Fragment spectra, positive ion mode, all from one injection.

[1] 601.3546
++++ 50-100%: 86.0963 [C5H12N+], 201.1232 [C9H17N2O3+] | +++ 15-50%: 371.1914 [C16H27N4O6+], 229.1181 [C10H17N2O4+], 300.1549 [C13H22N3O5+] | ++ 4-15%: 484.2756 [C22H38N5O7+], 88.0392 [C3H6NO2+], 156.1020 [C8H14NO2+], 84.0443 [C4H6NO+], 72.0807 [C4H10N+]
Identity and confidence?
Ion C27H49N6O9+, likely [M+H]+ of C27H48N6O9; structure open. Class: Carboxylic acids and derivatives. (p = 0.99). Observed at 4.5 min.

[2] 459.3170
++++ 50-100%: 86.0963 [C5H12N+] | +++ 15-50%: 233.1491 [C10H21N2O4+], 74.0599 [C3H8NO+] | ++ 4-15%: 199.1801 [C11H23N2O+], 215.1384 [C10H19N2O3+], 227.1752 [C12H23N2O2+], 187.1442 [C9H19N2O2+], 328.2217 [C16H30N3O4+], 441.3051 [C22H41N4O5+], 132.1018 [C6H14NO2+]
Annotation?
Ion C22H43N4O6+, likely [M+H]+ of C22H42N4O6; structure open. Class: Polypeptides. (p = 0.99). Observed at 4.5 min.

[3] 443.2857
++++ 50-100%: 70.0651 [C4H8N+], 243.1700 [C12H23N2O3+] | +++ 15-50%: 86.0963 [C5H12N+] | ++ 4-15%: 72.0807 [C4H10N+], 173.1285 [C8H17N2O2+], 146.1174 [C7H16NO2+], 229.1545 [C11H21N2O3+] | + 0-4%: 74.0601
Identity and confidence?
Ion C21H39N4O6+, likely [M+H]+ of C21H38N4O6; structure open. Class: Polypeptides. (p = 0.91). Observed at 4.5 min.

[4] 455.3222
++++ 50-100%: 70.0651 [C4H8N+], 229.1543 [C11H21N2O3+] | +++ 15-50%: 86.0963 [C5H12N+] | ++ 4-15%: 199.1803 [C11H23N2O+]
Best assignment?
Ion formula C23H43N4O5+; adduct and structure open. Class: Polypeptides. (p = 1.00). Observed at 4.5 min.

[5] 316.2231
++++ 50-100%: 86.0963 [C5H12N+], 143.1178 [C7H15N2O+], 146.1175 [C7H16NO2+] | ++ 4-15%: 75.0552 [C2H7N2O+], 171.1127 [C8H15N2O2+], 69.0698 [C5H9+] | + 0-4%: 203.1276
What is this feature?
Ion C15H30N3O4+, likely [M+H]+ of C15H29N3O4; structure open. (p = 0.99). Observed at 4.5 min.

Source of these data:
Sample origin: Mus musculus
Instrument: Q Exactive
Preparation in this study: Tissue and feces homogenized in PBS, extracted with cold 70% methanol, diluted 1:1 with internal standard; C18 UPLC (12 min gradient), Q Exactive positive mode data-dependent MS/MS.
Material: ileum
Extract: 70% methanol
Data set: BAAT knockout mouse metabolome
Repository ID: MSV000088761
